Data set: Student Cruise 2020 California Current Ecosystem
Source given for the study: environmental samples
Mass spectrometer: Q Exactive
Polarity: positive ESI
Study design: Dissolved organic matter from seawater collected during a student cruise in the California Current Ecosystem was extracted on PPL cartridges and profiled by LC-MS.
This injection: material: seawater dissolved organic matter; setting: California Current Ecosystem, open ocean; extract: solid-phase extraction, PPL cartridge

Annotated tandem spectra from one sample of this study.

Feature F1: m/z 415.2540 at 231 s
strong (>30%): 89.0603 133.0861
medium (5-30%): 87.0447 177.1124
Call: Composition C18H39O10+; not identified further. Class: Organooxygen compounds.
Fragment ions: 87.0447 C4H7O2+; 89.0603 C4H9O2+; 177.1124 C8H17O4+

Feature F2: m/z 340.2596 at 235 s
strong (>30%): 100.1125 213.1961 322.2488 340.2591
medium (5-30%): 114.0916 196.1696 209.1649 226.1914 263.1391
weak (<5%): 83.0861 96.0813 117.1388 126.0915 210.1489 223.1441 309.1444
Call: Composition C18H34N3O3+; not identified further. Class: Lactams.
Fragment ions: 83.0861 C6H11+; 100.1125 C6H14N+; 114.0916 C6H12NO+; 126.0915 C7H12NO+; 196.1696 C12H22NO+; 209.1649 C12H21N2O+; 210.1489 C12H20NO2+; 213.1961 C12H25N2O+; 223.1441 C12H19N2O2+; 226.1914 C12H24N3O+; 322.2488 C18H32N3O2+ (H2O lost); 340.2591 C18H34N3O3+ precursor

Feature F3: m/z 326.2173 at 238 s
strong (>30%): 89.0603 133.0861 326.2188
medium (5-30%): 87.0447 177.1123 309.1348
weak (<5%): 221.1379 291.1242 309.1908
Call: Likely formula C14H28O7 ([M+NH4]+, ion C14H32NO7+).
Fragment ions: 87.0447 C4H7O2+; 89.0603 C4H9O2+; 177.1123 C8H17O4+; 326.2188 C14H32NO7+ precursor
Structure candidates, most likely first: 0.45 21-Crown-7, C1COCCOCCOCCOCCOCCOCCO1 as [M+NH4]+; 0.12 C=COCCOCCOCCOCCOCCOCCO as [M+NH4]+; 0.07 2-methyl-1,3,6,9,12,15,18-heptaoxacycloicosane, CC1OCCOCCOCCOCCOCCOCCO1 as [M+NH4]+; 0.03 NCCOCCOCCOCCOCCOCCOCCO as [M+H]+; 0.33 other

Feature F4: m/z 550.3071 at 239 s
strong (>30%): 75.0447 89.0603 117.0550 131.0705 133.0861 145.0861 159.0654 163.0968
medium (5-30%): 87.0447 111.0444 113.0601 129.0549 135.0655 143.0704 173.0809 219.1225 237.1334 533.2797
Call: Likely formula C22H44O14 ([M+NH4]+, ion C22H48NO14+).
Fragment ions: 75.0447 C3H7O2+; 87.0447 C4H7O2+; 89.0603 C4H9O2+; 111.0444 C6H7O2+; 113.0601 C6H9O2+; 117.0550 C5H9O3+; 129.0549 C6H9O3+; 131.0705 C6H11O3+; 135.0655 C5H11O4+; 143.0704 C7H11O3+; 145.0861 C7H13O3+; 159.0654 C7H11O4+; 163.0968 C7H15O4+; 173.0809 C8H13O4+; 219.1225 C10H19O5+; 237.1334 C10H21O6+

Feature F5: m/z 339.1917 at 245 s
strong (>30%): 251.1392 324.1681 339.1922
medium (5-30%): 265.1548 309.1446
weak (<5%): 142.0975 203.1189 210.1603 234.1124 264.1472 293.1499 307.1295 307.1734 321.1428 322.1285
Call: Tentative composition C17H27N2O5+.
Fragment ions: 234.1124 C13H16NO3+; 251.1392 C13H19N2O3+ (C4H8O2 lost); 265.1548 C14H21N2O3+ (C3H6O2 lost); 293.1499 C15H21N2O4+ (C2H6O lost); 309.1446 C15H21N2O5+ (C2H6 lost); 324.1681 C16H24N2O5+•; 339.1922 C17H27N2O5+ precursor

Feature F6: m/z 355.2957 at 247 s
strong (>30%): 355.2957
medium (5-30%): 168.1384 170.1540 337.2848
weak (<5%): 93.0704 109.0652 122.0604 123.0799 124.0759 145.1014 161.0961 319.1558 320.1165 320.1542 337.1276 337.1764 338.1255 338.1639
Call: Composition C20H39N2O3+; not identified further.
Fragment ions: 93.0704 C7H9+; 109.0652 C7H9O+; 122.0604 C7H8NO+; 123.0799 C8H11O+; 124.0759 C7H10NO+; 145.1014 C11H13+; 161.0961 C11H13O+; 168.1384 C10H18NO+; 170.1540 C10H20NO+; 337.2848 C20H37N2O2+ (H2O lost); 355.2957 C20H39N2O3+ precursor

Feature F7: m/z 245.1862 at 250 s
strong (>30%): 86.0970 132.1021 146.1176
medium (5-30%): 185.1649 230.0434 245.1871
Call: Likely formula C12H24N2O3 ([M+H]+, ion C12H25N2O3+).
Fragment ions: 86.0970 C5H12N+; 132.1021 C6H14NO2+; 146.1176 C7H16NO2+ (C5H9NO lost); 185.1649 C10H21N2O+ (C2H4O2 lost); 245.1871 C12H25N2O3+ precursor
Structure candidates for C12H24N2O3 [M+H]+, most likely first: 0.12 COC(=O)C(CC(C)C)NC(=O)C(N)C(C)C; 0.88 other

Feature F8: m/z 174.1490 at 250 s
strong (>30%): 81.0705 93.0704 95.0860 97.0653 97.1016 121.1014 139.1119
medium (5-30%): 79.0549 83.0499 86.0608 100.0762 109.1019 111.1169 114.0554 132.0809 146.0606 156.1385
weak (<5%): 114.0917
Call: Composition C9H20NO2+; not identified further.
Fragment ions: 79.0549 C6H7+ (C3H13NO2 lost); 81.0705 C6H9+ (C3H11NO2 lost); 83.0499 C5H7O+ (C4H13NO lost); 86.0608 C4H8NO+ (C5H12O lost); 93.0704 C7H9+ (C2H11NO2 lost); 95.0860 C7H11+ (C2H9NO2 lost); 97.0653 C6H9O+ (C3H11NO lost); 97.1016 C7H13+ (C2H7NO2 lost); 100.0762 C5H10NO+ (C4H10O lost); 109.1019 C8H13+ (CH7NO2 lost); 111.1169 C8H15+ (CH5NO2 lost); 114.0917 C6H12NO+ (C3H8O lost); 121.1014 C9H13+ (2 H2O + NH3 lost); 139.1119 C9H15O+ (H2O + NH3 lost); 156.1385 C9H18NO+ (H2O lost)

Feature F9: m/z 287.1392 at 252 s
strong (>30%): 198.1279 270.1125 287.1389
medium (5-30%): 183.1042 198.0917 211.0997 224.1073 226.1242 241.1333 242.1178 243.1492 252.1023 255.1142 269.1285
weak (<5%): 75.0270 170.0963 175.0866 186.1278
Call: Likely formula C16H18N2O3 ([M+H]+, ion C16H19N2O3+).
Fragment ions: 170.0963 C12H12N+; 175.0866 C10H11N2O+; 183.1042 C13H13N+•; 186.1278 C13H16N+; 198.0917 C13H12NO+ (C3H7NO2 lost); 198.1279 C14H16N+ (C2H3NO3 lost); 224.1073 C15H14NO+ (CH5NO2 lost); 226.1242 C15H16NO+ (CH3NO2 lost); 242.1178 C15H16NO2+ (CH3NO lost); 243.1492 C15H19N2O+ (CO2 lost); 252.1023 C16H14NO2+ (H2O + NH3 lost); 255.1142 C15H15N2O2+ (CH4O lost); 269.1285 C16H17N2O2+ (H2O lost); 270.1125 C16H16NO3+ (NH3 lost); 287.1389 C16H19N2O3+ precursor

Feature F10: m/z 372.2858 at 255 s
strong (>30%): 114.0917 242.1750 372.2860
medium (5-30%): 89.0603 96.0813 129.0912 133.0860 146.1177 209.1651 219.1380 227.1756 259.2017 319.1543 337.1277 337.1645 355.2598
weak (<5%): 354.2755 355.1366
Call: Likely formula C19H37N3O4 ([M+H]+, ion C19H38N3O4+).
Fragment ions: 96.0813 C6H10N+; 114.0917 C6H12NO+; 129.0912 C7H13O2+; 146.1177 C7H16NO2+; 209.1651 C12H21N2O+; 227.1756 C12H23N2O2+; 242.1750 C13H24NO3+; 259.2017 C13H27N2O3+; 354.2755 C19H36N3O3+ (H2O lost); 355.2598 C19H35N2O4+ (NH3 lost); 372.2860 C19H38N3O4+ precursor
Structure candidates for C19H37N3O4 [M+H]+, most likely first: 0.16 COC(=O)CCCCCNC(=O)CCCCCNC(=O)CCCCCN (in silico); 0.84 other

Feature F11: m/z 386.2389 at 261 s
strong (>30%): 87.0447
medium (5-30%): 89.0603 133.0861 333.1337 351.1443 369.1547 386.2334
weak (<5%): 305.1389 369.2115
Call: Likely formula C16H32O9 ([M+NH4]+, ion C16H36NO9+).
Fragment ions: 87.0447 C4H7O2+; 89.0603 C4H9O2+

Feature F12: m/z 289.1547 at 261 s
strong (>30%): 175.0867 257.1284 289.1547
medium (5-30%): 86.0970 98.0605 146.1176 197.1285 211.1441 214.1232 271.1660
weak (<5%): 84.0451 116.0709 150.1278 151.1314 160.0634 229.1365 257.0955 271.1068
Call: Likely formula C16H20N2O3 ([M+H]+, ion C16H21N2O3+).
Fragment ions: 84.0451 C4H6NO+; 86.0970 C5H12N+; 98.0605 C5H8NO+; 116.0709 C5H10NO2+; 146.1176 C7H16NO2+; 150.1278 C10H16N+; 175.0867 C10H11N2O+; 197.1285 C10H17N2O2+ (C6H4O lost); 214.1232 C14H16NO+ (C2H5NO2 lost); 257.1284 C15H17N2O2+ (CH4O lost); 289.1547 C16H21N2O3+ precursor

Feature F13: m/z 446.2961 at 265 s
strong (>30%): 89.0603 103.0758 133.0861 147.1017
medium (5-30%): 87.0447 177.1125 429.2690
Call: Likely formula C19H40O10 ([M+NH4]+, ion C19H44NO10+).
Fragment ions: 87.0447 C4H7O2+; 89.0603 C4H9O2+; 103.0758 C5H11O2+; 147.1017 C7H15O3+; 177.1125 C8H17O4+
Structure candidates for C19H40O10 [M+NH4]+, most likely first: 0.50 nonaethylene glycol monomethyl ether, COCCOCCOCCOCCOCCOCCOCCOCCOCCO; 0.50 other

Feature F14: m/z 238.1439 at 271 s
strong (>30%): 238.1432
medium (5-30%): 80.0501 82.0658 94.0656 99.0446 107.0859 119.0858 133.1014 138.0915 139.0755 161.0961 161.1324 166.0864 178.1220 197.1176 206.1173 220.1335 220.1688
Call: Composition C13H20NO3+; not identified further.
Fragment ions: 80.0501 C5H6N+; 82.0658 C5H8N+; 94.0656 C6H8N+; 99.0446 C5H7O2+; 107.0859 C8H11+; 119.0858 C9H11+; 138.0915 C8H12NO+; 139.0755 C8H11O2+ (C5H9NO lost); 161.0961 C11H13O+ (C2H7NO2 lost); 161.1324 C12H17+ (CH3NO3 lost); 166.0864 C9H12NO2+ (C4H8O lost); 197.1176 C11H17O3+ (C2H3N lost); 206.1173 C12H16NO2+ (CH4O lost); 220.1335 C13H18NO2+ (H2O lost); 238.1432 C13H20NO3+ precursor

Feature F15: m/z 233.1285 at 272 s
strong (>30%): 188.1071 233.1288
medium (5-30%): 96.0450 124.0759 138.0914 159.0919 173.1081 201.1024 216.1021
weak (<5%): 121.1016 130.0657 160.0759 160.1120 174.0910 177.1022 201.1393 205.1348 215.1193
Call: Composition C13H17N2O2+; not identified further.
Fragment ions: 96.0450 C5H6NO+; 121.1016 C9H13+; 124.0759 C7H10NO+; 130.0657 C9H8N+; 138.0914 C8H12NO+ (C5H5NO lost); 159.0919 C10H11N2+ (C3H6O2 lost); 160.0759 C10H10NO+ (C3H7NO lost); 160.1120 C11H14N+ (C2H3NO2 lost); 173.1081 C11H13N2+ (C2H4O2 lost); 174.0910 C11H12NO+ (C2H5NO lost); 177.1022 C10H13N2O+ (C3H4O lost); 188.1071 C12H14NO+ (CH3NO lost); 201.1024 C12H13N2O+ (CH4O lost); 205.1348 C12H17N2O+ (CO lost); 215.1193 C13H15N2O+ (H2O lost); 216.1021 C13H14NO2+ (NH3 lost); 233.1288 C13H17N2O2+ precursor

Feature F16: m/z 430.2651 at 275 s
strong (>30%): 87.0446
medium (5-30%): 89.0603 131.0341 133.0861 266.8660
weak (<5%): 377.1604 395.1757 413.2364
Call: Likely formula C18H36O10 ([M+NH4]+, ion C18H40NO10+).
Fragment ions: 87.0446 C4H7O2+; 89.0603 C4H9O2+; 131.0341 C5H7O4+
Structure candidates for C18H36O10 [M+NH4]+, most likely first: 0.19 CC(=O)OCCOCCOCCOCCOCCOCCOCCOCCO (in silico); 0.04 OCCOCCOCCOC=COCCOCCOCCOCCOCCO; 0.77 other

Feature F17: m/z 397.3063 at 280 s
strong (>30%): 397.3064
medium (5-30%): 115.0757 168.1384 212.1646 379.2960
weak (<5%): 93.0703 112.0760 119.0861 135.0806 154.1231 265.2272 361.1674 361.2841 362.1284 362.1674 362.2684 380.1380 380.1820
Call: Likely formula C22H40N2O4 ([M+H]+, ion C22H41N2O4+).
Fragment ions: 93.0703 C7H9+; 112.0760 C6H10NO+; 115.0757 C6H11O2+; 119.0861 C9H11+; 135.0806 C9H11O+; 154.1231 C9H16NO+; 168.1384 C10H18NO+; 212.1646 C12H22NO2+; 379.2960 C22H39N2O3+ (H2O lost); 397.3064 C22H41N2O4+ precursor

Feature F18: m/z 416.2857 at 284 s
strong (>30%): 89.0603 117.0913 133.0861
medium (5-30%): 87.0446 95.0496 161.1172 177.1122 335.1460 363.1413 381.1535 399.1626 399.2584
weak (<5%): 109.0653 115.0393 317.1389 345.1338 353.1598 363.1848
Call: Likely formula C18H38O9 ([M+NH4]+, ion C18H42NO9+).
Fragment ions: 87.0446 C4H7O2+; 89.0603 C4H9O2+; 95.0496 C6H7O+; 115.0393 C5H7O3+; 117.0913 C6H13O2+; 161.1172 C8H17O3+; 177.1122 C8H17O4+

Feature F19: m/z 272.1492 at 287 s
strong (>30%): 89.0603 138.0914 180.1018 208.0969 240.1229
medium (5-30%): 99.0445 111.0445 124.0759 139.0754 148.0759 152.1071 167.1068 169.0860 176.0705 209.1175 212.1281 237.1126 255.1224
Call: Composition C13H22NO5+; not identified further.
Fragment ions: 89.0603 C4H9O2+; 99.0445 C5H7O2+; 111.0445 C6H7O2+; 124.0759 C7H10NO+; 138.0914 C8H12NO+; 139.0754 C8H11O2+; 148.0759 C9H10NO+; 152.1071 C9H14NO+; 167.1068 C10H15O2+; 169.0860 C9H13O3+; 176.0705 C10H10NO2+ (C3H12O3 lost); 180.1018 C10H14NO2+ (C3H8O3 lost); 208.0969 C11H14NO3+ (C2H8O2 lost); 209.1175 C12H17O3+ (CH5NO2 lost); 212.1281 C11H18NO3+ (C2H4O2 lost); 237.1126 C13H17O4+ (H2O + NH3 lost); 240.1229 C12H18NO4+ (CH4O lost)

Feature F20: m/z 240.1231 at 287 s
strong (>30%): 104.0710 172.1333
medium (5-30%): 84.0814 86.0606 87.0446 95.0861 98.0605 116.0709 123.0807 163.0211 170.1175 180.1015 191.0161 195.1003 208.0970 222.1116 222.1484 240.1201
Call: Composition C12H18NO4+; not identified further.
Fragment ions: 84.0814 C5H10N+; 86.0606 C4H8NO+; 87.0446 C4H7O2+; 95.0861 C7H11+; 98.0605 C5H8NO+; 104.0710 C4H10NO2+; 116.0709 C5H10NO2+; 123.0807 C8H11O+; 170.1175 C9H16NO2+ (C3H2O2 lost); 208.0970 C11H14NO3+ (CH4O lost)

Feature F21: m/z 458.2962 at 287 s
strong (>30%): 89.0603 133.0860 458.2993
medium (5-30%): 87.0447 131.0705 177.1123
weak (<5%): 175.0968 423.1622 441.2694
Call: Composition C20H44NO10+; not identified further.
Fragment ions: 87.0447 C4H7O2+; 89.0603 C4H9O2+; 131.0705 C6H11O3+; 177.1123 C8H17O4+; 458.2993 C20H44NO10+ precursor

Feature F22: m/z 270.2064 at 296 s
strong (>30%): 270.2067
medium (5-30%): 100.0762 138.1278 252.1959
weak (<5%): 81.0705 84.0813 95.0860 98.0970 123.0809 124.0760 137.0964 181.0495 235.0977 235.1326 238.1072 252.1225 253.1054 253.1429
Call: Composition C15H28NO3+; not identified further.
Fragment ions: 81.0705 C6H9+; 84.0813 C5H10N+; 95.0860 C7H11+; 98.0970 C6H12N+; 100.0762 C5H10NO+; 123.0809 C8H11O+; 124.0760 C7H10NO+; 137.0964 C9H13O+; 138.1278 C9H16N+; 252.1959 C15H26NO2+ (H2O lost); 270.2067 C15H28NO3+ precursor

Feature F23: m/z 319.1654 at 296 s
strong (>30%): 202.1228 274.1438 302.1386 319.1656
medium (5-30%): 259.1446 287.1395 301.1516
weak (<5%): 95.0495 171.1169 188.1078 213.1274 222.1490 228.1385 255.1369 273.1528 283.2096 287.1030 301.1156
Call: Likely formula C17H22N2O4 ([M+H]+, ion C17H23N2O4+).
Fragment ions: 95.0495 C6H7O+; 171.1169 C13H15+; 188.1078 C12H14NO+; 202.1228 C13H16NO+; 213.1274 C15H17O+; 222.1490 C13H20NO2+ (C4H3NO2 lost); 228.1385 C15H18NO+ (C2H5NO3 lost); 259.1446 C15H19N2O2+ (C2H4O2 lost); 274.1438 C16H20NO3+ (CH3NO lost); 287.1395 C16H19N2O3+ (CH4O lost); 302.1386 C17H20NO4+ (NH3 lost); 319.1656 C17H23N2O4+ precursor

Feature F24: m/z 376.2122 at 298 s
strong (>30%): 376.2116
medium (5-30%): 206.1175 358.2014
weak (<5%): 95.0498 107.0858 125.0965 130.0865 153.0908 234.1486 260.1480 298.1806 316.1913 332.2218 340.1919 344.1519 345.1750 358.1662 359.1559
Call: Composition C21H30NO5+; not identified further.
Fragment ions: 95.0498 C6H7O+; 107.0858 C8H11+; 125.0965 C8H13O+; 130.0865 C6H12NO2+; 153.0908 C9H13O2+; 206.1175 C12H16NO2+; 298.1806 C19H24NO2+ (C2H6O3 lost); 316.1913 C19H26NO3+ (C2H4O2 lost); 340.1919 C21H26NO3+ (2 H2O lost); 358.2014 C21H28NO4+ (H2O lost); 376.2116 C21H30NO5+ precursor

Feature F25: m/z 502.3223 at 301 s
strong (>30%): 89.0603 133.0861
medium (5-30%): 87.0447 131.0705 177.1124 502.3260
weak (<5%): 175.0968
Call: Composition C22H48NO11+; not identified further.
Fragment ions: 87.0447 C4H7O2+; 89.0603 C4H9O2+; 131.0705 C6H11O3+; 175.0968 C8H15O4+; 177.1124 C8H17O4+; 502.3260 C22H48NO11+ precursor
Structure candidates, most likely first: 0.14 NCCOCCOCCOCCOCCOCCOCCOCCOCCOCCOCCO as [M+H]+; 0.14 C=COCCOCCOCCOCCOCCOCCOCCOCCOCCOCCO as [M+NH4]+; 0.06 1,4,7,10,13,16,19,22,25,28,31-undecaoxacyclotritriacontane, C1COCCOCCOCCOCCOCCOCCOCCOCCOCCOCCO1 as [M+NH4]+; 0.03 CC(C)(C)OC(=O)COCCOCCOCCOCCOCCOCCOCCOCCO as [M+NH4]+; 0.63 other

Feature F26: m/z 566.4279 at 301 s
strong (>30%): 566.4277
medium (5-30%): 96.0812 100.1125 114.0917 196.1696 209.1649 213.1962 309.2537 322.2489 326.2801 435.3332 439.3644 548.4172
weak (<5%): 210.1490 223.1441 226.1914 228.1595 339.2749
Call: Likely formula C30H55N5O5 ([M+H]+, ion C30H56N5O5+).
Fragment ions: 96.0812 C6H10N+; 100.1125 C6H14N+; 114.0917 C6H12NO+; 196.1696 C12H22NO+; 209.1649 C12H21N2O+; 210.1490 C12H20NO2+; 213.1962 C12H25N2O+; 223.1441 C12H19N2O2+; 226.1914 C12H24N3O+; 228.1595 C12H22NO3+; 309.2537 C18H33N2O2+; 322.2489 C18H32N3O2+; 326.2801 C18H36N3O2+; 435.3332 C24H43N4O3+; 439.3644 C24H47N4O3+; 548.4172 C30H54N5O4+ (H2O lost); 566.4277 C30H56N5O5+ precursor

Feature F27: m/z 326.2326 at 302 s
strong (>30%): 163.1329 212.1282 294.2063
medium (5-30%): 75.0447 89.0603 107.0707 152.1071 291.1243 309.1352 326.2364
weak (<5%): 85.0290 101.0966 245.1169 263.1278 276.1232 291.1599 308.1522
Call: Composition C18H32NO4+; not identified further.
Fragment ions: 75.0447 C3H7O2+; 85.0290 C4H5O2+; 101.0966 C6H13O+; 107.0707 C4H11O3+; 152.1071 C9H14NO+; 163.1329 C8H19O3+; 212.1282 C11H18NO3+; 294.2063 C17H28NO3+ (CH4O lost); 326.2364 C18H32NO4+ precursor

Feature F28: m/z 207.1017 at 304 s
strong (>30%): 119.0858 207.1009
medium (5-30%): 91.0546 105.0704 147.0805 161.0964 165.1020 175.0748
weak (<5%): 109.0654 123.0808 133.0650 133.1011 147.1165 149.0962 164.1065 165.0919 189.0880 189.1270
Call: Composition C12H15O3+; not identified further.
Fragment ions: 91.0546 C7H7+; 105.0704 C8H9+; 109.0654 C7H9O+ (C5H6O2 lost); 119.0858 C9H11+ (C3H4O3 lost); 123.0808 C8H11O+ (C4H4O2 lost); 133.0650 C9H9O+ (C3H6O2 lost); 147.0805 C10H11O+ (C2H4O2 lost); 149.0962 C10H13O+ (C2H2O2 lost); 161.0964 C11H13O+ (CH2O2 lost); 165.0919 C10H13O2+ (C2H2O lost); 207.1009 C12H15O3+ precursor

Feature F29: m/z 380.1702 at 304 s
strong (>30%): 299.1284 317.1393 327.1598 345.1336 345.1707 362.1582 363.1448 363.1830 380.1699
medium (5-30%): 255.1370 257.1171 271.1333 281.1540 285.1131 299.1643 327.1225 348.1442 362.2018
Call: Likely formula C19H22O7 ([M+NH4]+, ion C19H26NO7+).
Fragment ions: 257.1171 C16H17O3+; 271.1333 C17H19O3+; 285.1131 C17H17O4+ (C2H9NO3 lost); 299.1284 C18H19O4+ (CH7NO3 lost); 317.1393 C18H21O5+ (CH5NO2 lost); 327.1225 C19H19O5+ (2 H2O + NH3 lost); 345.1336 C19H21O6+ (H2O + NH3 lost); 348.1442 C18H22NO6+ (CH4O lost); 363.1448 C19H23O7+ (NH3 lost); 380.1699 C19H26NO7+ precursor
